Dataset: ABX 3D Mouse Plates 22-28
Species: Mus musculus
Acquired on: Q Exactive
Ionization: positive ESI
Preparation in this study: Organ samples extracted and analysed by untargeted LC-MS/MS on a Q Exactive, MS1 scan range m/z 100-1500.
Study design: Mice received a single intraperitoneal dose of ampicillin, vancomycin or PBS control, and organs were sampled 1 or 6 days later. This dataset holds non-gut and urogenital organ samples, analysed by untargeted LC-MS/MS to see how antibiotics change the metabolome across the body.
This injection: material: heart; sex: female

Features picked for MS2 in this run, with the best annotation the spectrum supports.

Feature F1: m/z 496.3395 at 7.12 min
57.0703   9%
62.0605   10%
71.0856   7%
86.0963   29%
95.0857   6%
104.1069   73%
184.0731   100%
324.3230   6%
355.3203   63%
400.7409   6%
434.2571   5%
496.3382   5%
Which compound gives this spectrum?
The ion is C24H51NO7P+. Likely class: Glycerophospholipids. (p = 1.00).
Assigned peaks: 57.0703 C4H9+; 62.0605 C2H8NO+; 71.0856 C5H11+; 86.0963 C5H12N+; 95.0857 C7H11+; 104.1069 C5H14NO+; 184.0731 C5H15NO4P+; 355.3203 C22H43O3+ loss of C2H8NO4P; 496.3382 C24H51NO7P+ (precursor)

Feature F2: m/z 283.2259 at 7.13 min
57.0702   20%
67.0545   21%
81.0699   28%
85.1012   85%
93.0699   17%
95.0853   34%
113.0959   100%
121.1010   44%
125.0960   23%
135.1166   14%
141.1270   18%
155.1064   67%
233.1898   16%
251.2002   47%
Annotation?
The ion is C17H31O3+. (p = 1.00).
Assigned peaks: 57.0702 C4H9+; 67.0545 C5H7+; 81.0699 C6H9+; 85.1012 C6H13+ loss of C11H18O3; 93.0699 C7H9+ loss of C10H22O3; 95.0853 C7H11+ loss of C10H20O3; 113.0959 C7H13O+ loss of C10H18O2; 121.1010 C9H13+ loss of C8H18O3; 125.0960 C8H13O+ loss of C9H18O2; 135.1166 C10H15+ loss of C7H16O3; 141.1270 C9H17O+ loss of C8H14O2; 155.1064 C9H15O2+ loss of C8H16O; 233.1898 C16H25O+ loss of CH6O2; 251.2002 C16H27O2+ loss of CH4O

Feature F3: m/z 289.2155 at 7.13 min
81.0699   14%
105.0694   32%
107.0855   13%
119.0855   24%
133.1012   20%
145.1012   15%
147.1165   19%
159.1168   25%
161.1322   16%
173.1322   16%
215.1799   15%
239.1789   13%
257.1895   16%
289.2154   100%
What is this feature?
The ion is C19H29O2+. (p = 1.00).
Assigned peaks: 81.0699 C6H9+; 105.0694 C8H9+ loss of C11H20O2; 107.0855 C8H11+ loss of C11H18O2; 119.0855 C9H11+ loss of C10H18O2; 133.1012 C10H13+ loss of C9H16O2; 145.1012 C11H13+ loss of C8H16O2; 147.1165 C11H15+ loss of C8H14O2; 159.1168 C12H15+ loss of C7H14O2; 161.1322 C12H17+ loss of C7H12O2; 173.1322 C13H17+ loss of C6H12O2; 215.1799 C16H23+ loss of C3H6O2; 239.1789 C18H23+ loss of CH6O2; 257.1895 C18H25O+ loss of CH4O; 289.2154 C19H29O2+ (precursor)

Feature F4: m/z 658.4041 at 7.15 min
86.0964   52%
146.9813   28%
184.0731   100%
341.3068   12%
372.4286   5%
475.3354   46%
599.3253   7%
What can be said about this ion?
No annotation.

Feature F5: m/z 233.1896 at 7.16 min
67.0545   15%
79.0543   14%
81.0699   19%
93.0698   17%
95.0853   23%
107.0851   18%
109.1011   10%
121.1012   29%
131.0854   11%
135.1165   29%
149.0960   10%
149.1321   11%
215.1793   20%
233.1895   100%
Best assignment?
The ion is C16H25O+. (p = 1.00).
Assigned peaks: 67.0545 C5H7+ loss of C11H18O; 79.0543 C6H7+ loss of C10H18O; 81.0699 C6H9+ loss of C10H16O; 93.0698 C7H9+ loss of C9H16O; 95.0853 C7H11+ loss of C9H14O; 107.0851 C8H11+ loss of C8H14O; 109.1011 C8H13+ loss of C8H12O; 121.1012 C9H13+ loss of C7H12O; 131.0854 C10H11+ loss of C6H14O; 135.1165 C10H15+ loss of C6H10O; 149.0960 C10H13O+ loss of C6H12; 149.1321 C11H17+ loss of C5H8O; 215.1793 C16H23+ loss of H2O; 233.1895 C16H25O+ (precursor)

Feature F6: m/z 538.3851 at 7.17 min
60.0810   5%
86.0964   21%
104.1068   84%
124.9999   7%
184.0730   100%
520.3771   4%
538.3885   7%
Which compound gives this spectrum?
Level 3: LPC 19:0 | C27H56NO7P | [M+H]+.
Assigned peaks: 60.0810 C3H10N+; 86.0964 C5H12N+; 104.1068 C5H14NO+; 124.9999 C2H6O4P+; 184.0730 C5H15NO4P+; 520.3771 C27H55NO6P+ loss of H2O; 538.3885 C27H57NO7P+ (precursor)

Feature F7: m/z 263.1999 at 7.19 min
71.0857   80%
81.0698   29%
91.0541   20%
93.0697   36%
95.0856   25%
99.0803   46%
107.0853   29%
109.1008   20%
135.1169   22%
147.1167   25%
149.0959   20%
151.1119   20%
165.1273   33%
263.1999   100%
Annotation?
The ion is C17H27O2+. (p = 1.00).
Assigned peaks: 71.0857 C5H11+ loss of C12H16O2; 81.0698 C6H9+ loss of C11H18O2; 91.0541 C7H7+ loss of C10H20O2; 93.0697 C7H9+ loss of C10H18O2; 95.0856 C7H11+ loss of C10H16O2; 99.0803 C6H11O+ loss of C11H16O; 107.0853 C8H11+ loss of C9H16O2; 109.1008 C8H13+ loss of C9H14O2; 135.1169 C10H15+ loss of C7H12O2; 147.1167 C11H15+ loss of C6H12O2; 149.0959 C10H13O+ loss of C7H14O; 151.1119 C10H15O+ loss of C7H12O; 165.1273 C11H17O+ loss of C6H10O; 263.1999 C17H27O2+ (precursor)

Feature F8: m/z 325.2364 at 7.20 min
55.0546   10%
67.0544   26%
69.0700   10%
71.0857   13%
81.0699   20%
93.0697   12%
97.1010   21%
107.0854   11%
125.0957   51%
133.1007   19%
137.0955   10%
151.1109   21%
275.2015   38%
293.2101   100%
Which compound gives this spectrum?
Likely formula C19H32O4 ([M+H]+, ion C19H33O4+). (p = 0.90).
Assigned peaks: 55.0546 C4H7+; 67.0544 C5H7+; 69.0700 C5H9+; 71.0857 C5H11+; 81.0699 C6H9+; 93.0697 C7H9+; 97.1010 C7H13+; 107.0854 C8H11+; 125.0957 C8H13O+; 133.1007 C10H13+ loss of C9H20O4; 137.0955 C9H13O+ loss of C10H20O3; 151.1109 C10H15O+ loss of C9H18O3; 293.2101 C18H29O3+ loss of CH4O

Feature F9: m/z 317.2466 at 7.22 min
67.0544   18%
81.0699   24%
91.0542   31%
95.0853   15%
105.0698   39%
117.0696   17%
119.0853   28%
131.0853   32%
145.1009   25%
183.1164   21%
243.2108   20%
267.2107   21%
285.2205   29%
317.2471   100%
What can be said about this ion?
The ion is C21H33O2+. (p = 1.00).
Assigned peaks: 67.0544 C5H7+; 81.0699 C6H9+; 91.0542 C7H7+; 95.0853 C7H11+; 105.0698 C8H9+; 117.0696 C9H9+; 119.0853 C9H11+ loss of C12H22O2; 131.0853 C10H11+ loss of C11H22O2; 145.1009 C11H13+ loss of C10H20O2; 243.2108 C18H27+ loss of C3H6O2; 267.2107 C20H27+ loss of CH6O2; 285.2205 C20H29O+ loss of CH4O; 317.2471 C21H33O2+ (precursor)

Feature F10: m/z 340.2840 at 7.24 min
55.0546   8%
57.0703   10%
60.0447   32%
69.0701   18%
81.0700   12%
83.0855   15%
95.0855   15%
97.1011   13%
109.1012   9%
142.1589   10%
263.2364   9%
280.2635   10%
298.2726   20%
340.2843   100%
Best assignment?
The ion is C20H38NO3+. (p = 1.00).
Assigned peaks: 55.0546 C4H7+; 57.0703 C4H9+; 60.0447 C2H6NO+; 69.0701 C5H9+; 81.0700 C6H9+; 83.0855 C6H11+; 95.0855 C7H11+; 97.1011 C7H13+; 109.1012 C8H13+; 142.1589 C9H20N+ loss of C11H18O3; 263.2364 C18H31O+ loss of C2H7NO2; 280.2635 C18H34NO+ loss of C2H4O2; 298.2726 C18H36NO2+ loss of C2H2O; 340.2843 C20H38NO3+ (precursor)

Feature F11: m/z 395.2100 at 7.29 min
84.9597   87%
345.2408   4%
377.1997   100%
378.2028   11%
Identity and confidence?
Unknown.

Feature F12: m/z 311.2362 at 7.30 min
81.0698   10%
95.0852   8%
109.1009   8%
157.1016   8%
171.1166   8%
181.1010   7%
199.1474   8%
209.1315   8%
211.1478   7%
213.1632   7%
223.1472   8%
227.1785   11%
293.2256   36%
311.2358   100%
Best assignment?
The ion is C22H31O+. (p = 0.99).
Assigned peaks: 81.0698 C6H9+; 95.0852 C7H11+; 109.1009 C8H13+; 157.1016 C12H13+ loss of C10H18O; 171.1166 C13H15+ loss of C9H16O; 181.1010 C14H13+ loss of C8H18O; 199.1474 C15H19+ loss of C7H12O; 209.1315 C16H17+ loss of C6H14O; 211.1478 C16H19+ loss of C6H12O; 213.1632 C16H21+ loss of C6H10O; 223.1472 C17H19+ loss of C5H12O; 227.1785 C17H23+ loss of C5H8O; 293.2256 C22H29+ loss of H2O; 311.2358 C22H31O+ (precursor)

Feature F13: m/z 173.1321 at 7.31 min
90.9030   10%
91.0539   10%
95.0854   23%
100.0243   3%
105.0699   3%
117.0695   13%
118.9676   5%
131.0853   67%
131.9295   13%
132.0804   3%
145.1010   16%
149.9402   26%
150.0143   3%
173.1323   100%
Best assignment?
The ion is C13H17+. (p = 0.98).
Assigned peaks: 91.0539 C7H7+ loss of C6H10; 95.0854 C7H11+ loss of C6H6; 105.0699 C8H9+ loss of C5H8; 117.0695 C9H9+ loss of C4H8; 131.0853 C10H11+ loss of C3H6; 145.1010 C11H13+ loss of C2H4; 173.1323 C13H17+ (precursor)

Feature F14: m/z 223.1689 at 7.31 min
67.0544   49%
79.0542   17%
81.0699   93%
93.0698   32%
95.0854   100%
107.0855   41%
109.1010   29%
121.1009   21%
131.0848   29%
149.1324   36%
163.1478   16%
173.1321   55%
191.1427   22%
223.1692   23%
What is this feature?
The ion is C14H23O2+. (p = 1.00).
Assigned peaks: 67.0544 C5H7+ loss of C9H16O2; 79.0542 C6H7+ loss of C8H16O2; 81.0699 C6H9+ loss of C8H14O2; 93.0698 C7H9+ loss of C7H14O2; 95.0854 C7H11+ loss of C7H12O2; 107.0855 C8H11+ loss of C6H12O2; 109.1010 C8H13+ loss of C6H10O2; 121.1009 C9H13+ loss of C5H10O2; 149.1324 C11H17+ loss of C3H6O2; 163.1478 C12H19+ loss of C2H4O2; 173.1321 C13H17+ loss of CH6O2; 191.1427 C13H19O+ loss of CH4O; 223.1692 C14H23O2+ (precursor)

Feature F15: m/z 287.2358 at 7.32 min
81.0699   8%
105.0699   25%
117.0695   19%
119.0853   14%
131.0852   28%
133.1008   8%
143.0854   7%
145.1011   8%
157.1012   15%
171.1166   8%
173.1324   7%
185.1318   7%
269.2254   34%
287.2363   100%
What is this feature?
The ion is C20H31O+. (p = 1.00).
Assigned peaks: 81.0699 C6H9+; 105.0699 C8H9+ loss of C12H22O; 117.0695 C9H9+ loss of C11H22O; 119.0853 C9H11+ loss of C11H20O; 131.0852 C10H11+ loss of C10H20O; 133.1008 C10H13+ loss of C10H18O; 143.0854 C11H11+ loss of C9H20O; 145.1011 C11H13+ loss of C9H18O; 157.1012 C12H13+ loss of C8H18O; 171.1166 C13H15+ loss of C7H16O; 173.1324 C13H17+ loss of C7H14O; 185.1318 C14H17+ loss of C6H14O; 269.2254 C20H29+ loss of H2O; 287.2363 C20H31O+ (precursor)

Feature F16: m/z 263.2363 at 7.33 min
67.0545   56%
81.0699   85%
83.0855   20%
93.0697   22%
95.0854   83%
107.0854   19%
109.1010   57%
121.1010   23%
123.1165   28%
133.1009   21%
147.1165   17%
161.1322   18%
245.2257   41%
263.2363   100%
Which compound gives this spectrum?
The ion is C18H31O+. Likely class: Fatty Acyls. (p = 1.00).
Assigned peaks: 67.0545 C5H7+ loss of C13H24O; 81.0699 C6H9+ loss of C12H22O; 83.0855 C6H11+ loss of C12H20O; 93.0697 C7H9+ loss of C11H22O; 95.0854 C7H11+ loss of C11H20O; 107.0854 C8H11+ loss of C10H20O; 109.1010 C8H13+ loss of C10H18O; 121.1010 C9H13+ loss of C9H18O; 123.1165 C9H15+ loss of C9H16O; 133.1009 C10H13+ loss of C8H18O; 147.1165 C11H15+ loss of C7H16O; 161.1322 C12H17+ loss of C6H14O; 245.2257 C18H29+ loss of H2O; 263.2363 C18H31O+ (precursor)

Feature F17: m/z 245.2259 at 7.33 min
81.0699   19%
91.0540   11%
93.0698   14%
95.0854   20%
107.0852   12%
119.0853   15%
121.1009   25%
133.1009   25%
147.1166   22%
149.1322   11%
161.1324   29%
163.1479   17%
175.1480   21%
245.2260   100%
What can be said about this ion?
The ion is C18H29+. (p = 1.00).
Assigned peaks: 81.0699 C6H9+ loss of C12H20; 91.0540 C7H7+ loss of C11H22; 93.0698 C7H9+ loss of C11H20; 95.0854 C7H11+ loss of C11H18; 107.0852 C8H11+ loss of C10H18; 119.0853 C9H11+ loss of C9H18; 121.1009 C9H13+ loss of C9H16; 133.1009 C10H13+ loss of C8H16; 147.1166 C11H15+ loss of C7H14; 149.1322 C11H17+ loss of C7H12; 161.1324 C12H17+ loss of C6H12; 163.1479 C12H19+ loss of C6H10; 175.1480 C13H19+ loss of C5H10; 245.2260 C18H29+ (precursor)

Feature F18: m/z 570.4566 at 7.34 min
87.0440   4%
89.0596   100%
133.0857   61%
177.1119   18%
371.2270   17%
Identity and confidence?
Likely formula C29H60O9 ([M+NH4]+, ion C29H64NO9+). Likely class: Organooxygen compounds. (p = 0.96).
Structure candidates for C29H60O9 [M+NH4]+, most likely first: CCCCCCCCCCCC(C)OCCOCCOCCOCCOCCOCCOCCOCCO 0.26; CCCCCCCCCCCCCOCCOCCOCCOCCOCCOCCOCCOCCO 0.14; CCCCCCCCCCC(CC)OCCOCCOCCOCCOCCOCCOCCOCCO (in silico) 0.04; CCCCCCC(CCCCCC)OCCOCCOCCOCCOCCOCCOCCOCCO (in silico) 0.03; none of these 0.53
Assigned peaks: 87.0440 C4H7O2+; 89.0596 C4H9O2+; 133.0857 C6H13O3+; 177.1119 C8H17O4+; 371.2270 C16H35O9+ loss of C13H29N

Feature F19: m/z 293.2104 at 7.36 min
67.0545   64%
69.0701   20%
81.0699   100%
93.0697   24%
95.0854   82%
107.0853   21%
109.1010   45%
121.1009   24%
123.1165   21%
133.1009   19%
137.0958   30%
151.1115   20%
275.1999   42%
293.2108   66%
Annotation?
The ion is C18H29O3+. Likely class: Fatty Acyls. (p = 1.00).
Assigned peaks: 67.0545 C5H7+; 69.0701 C5H9+; 81.0699 C6H9+; 93.0697 C7H9+; 95.0854 C7H11+ loss of C11H18O3; 107.0853 C8H11+ loss of C10H18O3; 109.1010 C8H13+ loss of C10H16O3; 121.1009 C9H13+ loss of C9H16O3; 123.1165 C9H15+ loss of C9H14O3; 133.1009 C10H13+ loss of C8H16O3; 137.0958 C9H13O+ loss of C9H16O2; 151.1115 C10H15O+ loss of C8H14O2; 275.1999 C18H27O2+ loss of H2O; 293.2108 C18H29O3+ (precursor)

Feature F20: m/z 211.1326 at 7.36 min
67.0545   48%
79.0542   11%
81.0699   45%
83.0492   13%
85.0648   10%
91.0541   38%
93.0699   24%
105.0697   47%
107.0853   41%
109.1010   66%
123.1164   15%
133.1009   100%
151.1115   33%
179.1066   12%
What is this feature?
Likely formula C12H18O3 ([M+H]+, ion C12H19O3+). (p = 0.82).
Assigned peaks: 67.0545 C5H7+ loss of C7H12O3; 79.0542 C6H7+ loss of C6H12O3; 81.0699 C6H9+ loss of C6H10O3; 83.0492 C5H7O+ loss of C7H12O2; 85.0648 C5H9O+ loss of C7H10O2; 91.0541 C7H7+ loss of C5H12O3; 93.0699 C7H9+ loss of C5H10O3; 105.0697 C8H9+ loss of C4H10O3; 107.0853 C8H11+ loss of C4H8O3; 109.1010 C8H13+ loss of C4H6O3; 123.1164 C9H15+ loss of C3H4O3; 133.1009 C10H13+ loss of C2H6O3; 151.1115 C10H15O+ loss of C2H4O2; 179.1066 C11H15O2+ loss of CH4O
